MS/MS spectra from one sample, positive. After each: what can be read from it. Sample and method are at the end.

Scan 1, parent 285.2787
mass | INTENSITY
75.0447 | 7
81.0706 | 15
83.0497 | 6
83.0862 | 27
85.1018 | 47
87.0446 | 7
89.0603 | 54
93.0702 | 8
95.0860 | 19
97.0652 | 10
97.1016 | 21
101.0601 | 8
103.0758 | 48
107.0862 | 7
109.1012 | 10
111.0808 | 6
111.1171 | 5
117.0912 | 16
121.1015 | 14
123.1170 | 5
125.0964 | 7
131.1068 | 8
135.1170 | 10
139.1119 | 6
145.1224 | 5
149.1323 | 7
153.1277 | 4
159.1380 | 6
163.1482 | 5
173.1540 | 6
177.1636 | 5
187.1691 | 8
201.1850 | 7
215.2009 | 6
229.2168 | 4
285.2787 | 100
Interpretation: Composition C18H37O2+; not identified further. Likely class: Fatty Acyls. Observed at 2 s.
Peaks:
285.2787 = C18H37O2+ (precursor)
229.2168 = C14H29O2+ (loss of C4H8)
215.2009 = C13H27O2+ (loss of C5H10)
201.1850 = C12H25O2+ (loss of C6H12)
187.1691 = C11H23O2+ (loss of C7H14)
173.1540 = C10H21O2+ (loss of C8H16)
159.1380 = C9H19O2+ (loss of C9H18)
153.1277 = C10H17O+ (loss of C8H20O)
149.1323 = C11H17+ (loss of C7H20O2)
145.1224 = C8H17O2+ (loss of C10H20)
139.1119 = C9H15O+ (loss of C9H22O)
135.1170 = C10H15+ (loss of C8H22O2)
131.1068 = C7H15O2+ (loss of C11H22)
125.0964 = C8H13O+ (loss of C10H24O)
123.1170 = C9H15+ (loss of C9H22O2)
121.1015 = C9H13+ (loss of C9H24O2)
117.0912 = C6H13O2+ (loss of C12H24)
111.1171 = C8H15+ (loss of C10H22O2)
111.0808 = C7H11O+ (loss of C11H26O)
109.1012 = C8H13+ (loss of C10H24O2)
107.0862 = C8H11+ (loss of C10H26O2)
103.0758 = C5H11O2+ (loss of C13H26)
101.0601 = C5H9O2+ (loss of C13H28)
97.1016 = C7H13+ (loss of C11H24O2)
97.0652 = C6H9O+ (loss of C12H28O)
95.0860 = C7H11+ (loss of C11H26O2)
93.0702 = C7H9+ (loss of C11H28O2)
87.0446 = C4H7O2+ (loss of C14H30)
85.1018 = C6H13+
83.0862 = C6H11+
83.0497 = C5H7O+
81.0706 = C6H9+
75.0447 = C3H7O2+

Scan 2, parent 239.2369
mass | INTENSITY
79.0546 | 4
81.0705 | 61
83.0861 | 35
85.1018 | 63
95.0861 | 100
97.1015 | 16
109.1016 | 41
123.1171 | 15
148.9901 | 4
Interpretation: Composition C16H31O+; not identified further. Likely class: Fatty Acyls. Observed at 3 s.
Peaks:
123.1171 = C9H15+ (loss of C7H16O)
109.1016 = C8H13+ (loss of C8H18O)
97.1015 = C7H13+ (loss of C9H18O)
95.0861 = C7H11+ (loss of C9H20O)
85.1018 = C6H13+ (loss of C10H18O)
83.0861 = C6H11+ (loss of C10H20O)
81.0705 = C6H9+ (loss of C10H22O)
79.0546 = C6H7+ (loss of C10H24O)

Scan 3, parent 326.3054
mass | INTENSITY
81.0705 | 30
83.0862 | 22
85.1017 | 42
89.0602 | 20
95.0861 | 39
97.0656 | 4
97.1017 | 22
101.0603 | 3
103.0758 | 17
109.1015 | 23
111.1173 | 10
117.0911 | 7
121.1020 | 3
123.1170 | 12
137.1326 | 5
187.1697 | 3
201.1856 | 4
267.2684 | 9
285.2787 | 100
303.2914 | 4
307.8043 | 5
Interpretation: Composition C20H40NO2+; not identified further. Observed at 4 s.
Peaks:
285.2787 = C18H37O2+ (loss of C2H3N)
267.2684 = C18H35O+ (loss of C2H5NO)
137.1326 = C10H17+ (loss of C10H23NO2)
123.1170 = C9H15+
117.0911 = C6H13O2+
111.1173 = C8H15+
109.1015 = C8H13+
103.0758 = C5H11O2+
97.1017 = C7H13+
97.0656 = C6H9O+
95.0861 = C7H11+
85.1017 = C6H13+
83.0862 = C6H11+
81.0705 = C6H9+

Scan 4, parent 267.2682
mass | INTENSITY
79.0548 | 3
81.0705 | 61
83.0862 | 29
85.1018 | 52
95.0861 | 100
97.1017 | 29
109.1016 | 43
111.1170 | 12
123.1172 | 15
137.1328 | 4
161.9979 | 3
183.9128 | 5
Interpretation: Composition C18H35O+; not identified further. Likely class: Fatty Acyls. Observed at 8 s.
Peaks:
123.1172 = C9H15+ (loss of C9H20O)
111.1170 = C8H15+ (loss of C10H20O)
109.1016 = C8H13+ (loss of C10H22O)
97.1017 = C7H13+ (loss of C11H22O)
95.0861 = C7H11+ (loss of C11H24O)
85.1018 = C6H13+ (loss of C12H22O)
83.0862 = C6H11+ (loss of C12H24O)
81.0705 = C6H9+ (loss of C12H26O)
Possible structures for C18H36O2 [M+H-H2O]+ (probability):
stearic acid, CCCCCCCCCCCCCCCCCC(=O)O: 0.10
other: 0.90

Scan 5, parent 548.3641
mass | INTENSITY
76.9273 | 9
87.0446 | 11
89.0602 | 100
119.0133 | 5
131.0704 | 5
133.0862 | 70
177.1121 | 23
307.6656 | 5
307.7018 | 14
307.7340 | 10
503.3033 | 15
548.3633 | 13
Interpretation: C24H54NO12+; most likely C24H50O12 as [M+NH4]+. No structure assigned. Likely class: Organooxygen compounds. Observed at 218 s.
Peaks:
548.3633 = C24H54NO12+ (precursor)
177.1121 = C8H17O4+
133.0862 = C6H13O3+
131.0704 = C6H11O3+
89.0602 = C4H9O2+
87.0446 = C4H7O2+
Possible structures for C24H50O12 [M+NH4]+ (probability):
CCOCCOCCOCCOCCOCCOCCOCCOCCOCCOCCOCCO (in silico): 0.13
other: 0.87

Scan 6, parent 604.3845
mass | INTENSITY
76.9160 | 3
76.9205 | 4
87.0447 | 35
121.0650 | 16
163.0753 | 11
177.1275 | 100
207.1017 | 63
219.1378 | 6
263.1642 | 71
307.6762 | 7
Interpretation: [M+NH4]+ of C34H50O8: Cc1cc(CCC(=O)OCCOCCOCCOC(=O)CCc2cc(C)c(O)c(C(C)(C)C)c2)cc(C(C)(C)C)c1O, or an isomer much like it. Observed at 231 s.
Peaks:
263.1642 = C16H23O3+
219.1378 = C14H19O2+
207.1017 = C12H15O3+
177.1275 = C12H17O+
163.0753 = C10H11O2+
121.0650 = C8H9O+
87.0447 = C4H7O2+
Possible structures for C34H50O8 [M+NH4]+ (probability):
Cc1cc(CCC(=O)OCCOCCOCCOC(=O)CCc2cc(C)c(O)c(C(C)(C)C)c2)cc(C(C)(C)C)c1O: 0.42
other: 0.58

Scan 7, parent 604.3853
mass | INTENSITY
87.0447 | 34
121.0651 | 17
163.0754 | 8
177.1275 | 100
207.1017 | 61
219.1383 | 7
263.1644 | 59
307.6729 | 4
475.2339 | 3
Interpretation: [M+NH4]+ of C34H50O8: Cc1cc(CCC(=O)OCCOCCOCCOC(=O)CCc2cc(C)c(O)c(C(C)(C)C)c2)cc(C(C)(C)C)c1O, or an isomer much like it. Observed at 251 s.
Peaks:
263.1644 = C16H23O3+
219.1383 = C14H19O2+
207.1017 = C12H15O3+
177.1275 = C12H17O+
163.0754 = C10H11O2+
121.0651 = C8H9O+
87.0447 = C4H7O2+
Possible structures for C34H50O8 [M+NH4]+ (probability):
Cc1cc(CCC(=O)OCCOCCOCCOC(=O)CCc2cc(C)c(O)c(C(C)(C)C)c2)cc(C(C)(C)C)c1O: 0.42
other: 0.58

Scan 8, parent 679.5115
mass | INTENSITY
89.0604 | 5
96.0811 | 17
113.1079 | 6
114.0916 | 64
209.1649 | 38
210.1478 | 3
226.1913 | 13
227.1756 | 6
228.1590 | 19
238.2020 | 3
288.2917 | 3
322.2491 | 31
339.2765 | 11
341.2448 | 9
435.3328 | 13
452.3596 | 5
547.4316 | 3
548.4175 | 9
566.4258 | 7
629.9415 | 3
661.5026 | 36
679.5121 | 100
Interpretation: Composition C36H67N6O6+; not identified further. Likely class: Lactams. Observed at 255 s.
Peaks:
679.5121 = C36H67N6O6+ (precursor)
661.5026 = C36H65N6O5+ (loss of H2O)
548.4175 = C30H54N5O4+ (loss of C6H13NO2)
452.3596 = C24H46N5O3+
339.2765 = C18H35N4O2+
288.2917 = C17H38NO2+
227.1756 = C12H23N2O2+
226.1913 = C12H24N3O+
209.1649 = C12H21N2O+
114.0916 = C6H12NO+
113.1079 = C6H13N2+
96.0811 = C6H10N+

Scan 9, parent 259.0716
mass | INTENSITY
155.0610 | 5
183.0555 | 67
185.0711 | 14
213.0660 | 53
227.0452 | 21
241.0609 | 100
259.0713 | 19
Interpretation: C13H11N2O4+; most likely C13H10N2O4 as [M+H]+. No structure assigned. Observed at 263 s.
Peaks:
259.0713 = C13H11N2O4+ (precursor)
241.0609 = C13H9N2O3+ (loss of H2O)
227.0452 = C12H7N2O3+ (loss of CH4O)
213.0660 = C12H9N2O2+ (loss of CH2O2)
185.0711 = C11H9N2O+ (loss of C2H2O3)
183.0555 = C11H7N2O+ (loss of C2H4O3)
155.0610 = C10H7N2+ (loss of C3H4O4)
Possible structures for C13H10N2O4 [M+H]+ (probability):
2-(3-methoxycarbonyl-2-pyridinyl)pyridine-3-carboxylic acid, COC(=O)c1cccnc1-c1ncccc1C(=O)O (in silico): 0.09
O=C(O)c1cc2c([nH]c3ccccc32)c(C(O)O)n1 (in silico): 0.04
other: 0.87

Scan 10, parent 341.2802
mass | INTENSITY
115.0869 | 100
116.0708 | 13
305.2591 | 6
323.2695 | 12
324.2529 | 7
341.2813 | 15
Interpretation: Level 3: related to FA 14:1 amide of gamma-aminobutyric acid, with +CH3N (+29.0265 Da). Likely C19H36N2O3, observed as [M+H]+. The formula is firmer than the structure. Observed at 328 s.
Peaks:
341.2813 = C19H37N2O3+ (precursor)
116.0708 = C5H10NO2+
115.0869 = C5H11N2O+

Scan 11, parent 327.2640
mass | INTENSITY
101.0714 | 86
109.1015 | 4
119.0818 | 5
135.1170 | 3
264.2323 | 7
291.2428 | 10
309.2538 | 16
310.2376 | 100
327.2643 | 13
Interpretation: C18H35N2O3+; most likely C18H34N2O3 as [M+H]+. No structure assigned. Likely class: Carboxylic acids and derivatives. Observed at 333 s.
Peaks:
327.2643 = C18H35N2O3+ (precursor)
310.2376 = C18H32NO3+ (loss of NH3)
309.2538 = C18H33N2O2+ (loss of H2O)
291.2428 = C18H31N2O+ (loss of 2 H2O)
264.2323 = C17H30NO+ (loss of CH5NO2)
119.0818 = C4H11N2O2+
101.0714 = C4H9N2O+
Possible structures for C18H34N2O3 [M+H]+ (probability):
CCCCC=CCCCCCCCC(=O)NC(CCN)C(=O)O (in silico): 0.22
other: 0.78

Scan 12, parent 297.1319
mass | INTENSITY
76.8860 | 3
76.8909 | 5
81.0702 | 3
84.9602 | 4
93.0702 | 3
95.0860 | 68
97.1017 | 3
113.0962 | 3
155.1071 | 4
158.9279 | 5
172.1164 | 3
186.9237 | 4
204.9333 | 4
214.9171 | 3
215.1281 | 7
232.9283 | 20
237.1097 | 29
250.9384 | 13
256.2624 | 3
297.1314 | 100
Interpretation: C13H22NaO6+; most likely C13H22O6 as [M+Na]+. No structure assigned. Likely class: Carboxylic acids and derivatives. Observed at 349 s.
Peaks:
297.1314 = C13H22NaO6+ (precursor)
237.1097 = C11H18NaO4+ (loss of C2H4O2)
215.1281 = C11H19O4+ (loss of C2H3NaO2)
155.1071 = C9H15O2+ (loss of C4H7NaO4)
113.0962 = C7H13O+ (loss of C6H9NaO5)
97.1017 = C7H13+
95.0860 = C7H11+
81.0702 = C6H9+
Possible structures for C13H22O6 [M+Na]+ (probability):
2,2-bis(acetyloxymethyl)pentyl acetate, CCCC(COC(C)=O)(COC(C)=O)COC(C)=O: 0.14
4,7-diacetyloxyheptyl acetate, CC(=O)OCCCC(CCCOC(C)=O)OC(C)=O: 0.06
(3,5-diacetyloxy-2,4-dimethylpentyl) acetate, CC(=O)OCC(C)C(OC(C)=O)C(C)COC(C)=O: 0.06
CCCCC(OC(C)=O)C(COC(C)=O)OC(C)=O (in silico): 0.06
other: 0.68

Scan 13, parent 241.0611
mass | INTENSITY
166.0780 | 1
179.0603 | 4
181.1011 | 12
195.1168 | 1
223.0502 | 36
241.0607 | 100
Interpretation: C13H9N2O3+; most likely C13H8N2O3 as [M+H]+. No structure assigned. Observed at 349 s.
Peaks:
241.0607 = C13H9N2O3+ (precursor)
223.0502 = C13H7N2O2+ (loss of H2O)
179.0603 = C12H7N2+ (loss of CH2O3)
Possible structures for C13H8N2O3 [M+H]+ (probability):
2-Hydroxyphenanzine-1-Carboxylic acid, O=C(O)c1c2[nH]c3ccccc3nc-2ccc1=O: 0.19
6-hydroxyphenazine-1-carboxylic acid, O=C(O)c1cccc2nc3c(O)cccc3nc12: 0.16
1,4-DPCA, O=C(O)c1c[nH]c2c(ccc3cccnc32)c1=O: 0.07
other: 0.58

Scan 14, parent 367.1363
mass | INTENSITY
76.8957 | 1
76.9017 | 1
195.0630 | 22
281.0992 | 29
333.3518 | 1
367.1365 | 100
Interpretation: Composition C16H24NaO8+; not identified further. Observed at 354 s.
Peaks:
367.1365 = C16H24NaO8+ (precursor)
281.0992 = C12H18NaO6+ (loss of C4H6O2)
195.0630 = C8H12NaO4+ (loss of C8H12O4)

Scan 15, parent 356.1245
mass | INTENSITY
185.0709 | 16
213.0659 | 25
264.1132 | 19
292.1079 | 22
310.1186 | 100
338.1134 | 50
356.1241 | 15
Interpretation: C18H18N3O5+; most likely C18H17N3O5 as [M+H]+. No structure assigned. Observed at 359 s.
Peaks:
356.1241 = C18H18N3O5+ (precursor)
338.1134 = C18H16N3O4+ (loss of H2O)
310.1186 = C17H16N3O3+ (loss of CH2O2)
292.1079 = C17H14N3O2+ (loss of CH2O2 + H2O)
264.1132 = C16H14N3O+ (loss of C2H4O4)
213.0659 = C12H9N2O2+ (loss of C6H9NO3)
185.0709 = C11H9N2O+ (loss of C7H9NO4)

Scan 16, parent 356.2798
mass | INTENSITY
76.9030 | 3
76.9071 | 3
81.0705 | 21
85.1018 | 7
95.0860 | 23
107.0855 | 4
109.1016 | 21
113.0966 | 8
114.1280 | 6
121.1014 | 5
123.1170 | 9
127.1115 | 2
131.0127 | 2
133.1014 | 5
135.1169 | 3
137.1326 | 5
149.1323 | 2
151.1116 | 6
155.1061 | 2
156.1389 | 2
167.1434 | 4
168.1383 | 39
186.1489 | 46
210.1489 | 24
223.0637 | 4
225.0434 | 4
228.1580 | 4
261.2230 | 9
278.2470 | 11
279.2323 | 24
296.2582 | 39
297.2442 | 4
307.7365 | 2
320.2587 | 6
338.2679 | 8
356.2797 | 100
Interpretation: Composition C20H38NO4+; not identified further. Observed at 398 s.
Peaks:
356.2797 = C20H38NO4+ (precursor)
320.2587 = C20H34NO2+ (loss of 2 H2O)
297.2442 = C18H33O3+ (loss of C2H5NO)
296.2582 = C18H34NO2+ (loss of C2H4O2)
279.2323 = C18H31O2+ (loss of C2H7NO2)
261.2230 = C18H29O+ (loss of C2H9NO3)
210.1489 = C12H20NO2+ (loss of C8H18O2)
186.1489 = C10H20NO2+ (loss of C10H18O2)
168.1383 = C10H18NO+ (loss of C10H20O3)
167.1434 = C11H19O+ (loss of C9H19NO3)
156.1389 = C9H18NO+
151.1116 = C10H15O+
149.1323 = C11H17+
137.1326 = C10H17+
135.1169 = C10H15+
133.1014 = C10H13+
127.1115 = C8H15O+
123.1170 = C9H15+
121.1014 = C9H13+
114.1280 = C7H16N+
113.0966 = C7H13O+
109.1016 = C8H13+
107.0855 = C8H11+
95.0860 = C7H11+
85.1018 = C6H13+
81.0705 = C6H9+

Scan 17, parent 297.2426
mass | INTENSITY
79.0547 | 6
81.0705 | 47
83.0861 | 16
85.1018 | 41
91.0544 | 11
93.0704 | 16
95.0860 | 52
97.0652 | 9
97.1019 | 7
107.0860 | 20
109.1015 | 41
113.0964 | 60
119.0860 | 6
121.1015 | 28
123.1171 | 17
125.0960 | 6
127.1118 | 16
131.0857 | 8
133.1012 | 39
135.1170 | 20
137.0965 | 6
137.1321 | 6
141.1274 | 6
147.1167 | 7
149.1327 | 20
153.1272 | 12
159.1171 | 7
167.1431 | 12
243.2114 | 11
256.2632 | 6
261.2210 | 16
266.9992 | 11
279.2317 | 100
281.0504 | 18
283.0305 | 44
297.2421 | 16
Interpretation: Composition C18H33O3+; not identified further. Observed at 398 s.
Peaks:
297.2421 = C18H33O3+ (precursor)
279.2317 = C18H31O2+ (loss of H2O)
261.2210 = C18H29O+ (loss of 2 H2O)
243.2114 = C18H27+ (loss of 3 H2O)
167.1431 = C11H19O+ (loss of C7H14O2)
159.1171 = C12H15+ (loss of C6H18O3)
153.1272 = C10H17O+ (loss of C8H16O2)
149.1327 = C11H17+ (loss of C7H16O3)
147.1167 = C11H15+ (loss of C7H18O3)
141.1274 = C9H17O+ (loss of C9H16O2)
137.1321 = C10H17+ (loss of C8H16O3)
137.0965 = C9H13O+ (loss of C9H20O2)
135.1170 = C10H15+ (loss of C8H18O3)
133.1012 = C10H13+ (loss of C8H20O3)
131.0857 = C10H11+ (loss of C8H22O3)
127.1118 = C8H15O+ (loss of C10H18O2)
125.0960 = C8H13O+ (loss of C10H20O2)
123.1171 = C9H15+ (loss of C9H18O3)
121.1015 = C9H13+ (loss of C9H20O3)
119.0860 = C9H11+ (loss of C9H22O3)
113.0964 = C7H13O+ (loss of C11H20O2)
109.1015 = C8H13+ (loss of C10H20O3)
107.0860 = C8H11+ (loss of C10H22O3)
97.1019 = C7H13+
97.0652 = C6H9O+
95.0860 = C7H11+
93.0704 = C7H9+
91.0544 = C7H7+
85.1018 = C6H13+
83.0861 = C6H11+
81.0705 = C6H9+
79.0547 = C6H7+

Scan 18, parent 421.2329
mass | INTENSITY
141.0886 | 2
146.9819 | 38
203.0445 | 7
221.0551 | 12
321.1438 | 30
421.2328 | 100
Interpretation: C18H39NaO7P+; most likely C18H39O7P as [M+Na]+. No structure assigned. Observed at 411 s.
Peaks:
421.2328 = C18H39NaO7P+ (precursor)
321.1438 = C12H27NaO6P+ (loss of C6H12O)
221.0551 = C6H15NaO5P+
203.0445 = C6H13NaO4P+
146.9819 = C2H5NaO4P+
141.0886 = C6H14NaO2+
Possible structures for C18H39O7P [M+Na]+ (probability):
Tri(butoxyethyl)phosphate, CCCCOCCOP(=O)(OCCOCCCC)OCCOCCCC: 0.17
other: 0.83

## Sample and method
Source: Pseudomonas chlororaphis
Mass spectrometer: Q-Exactive
Strain: SMMP3
Study: Non-targted MS/MS Natural Product Screening of Pseudomonas strains
Repository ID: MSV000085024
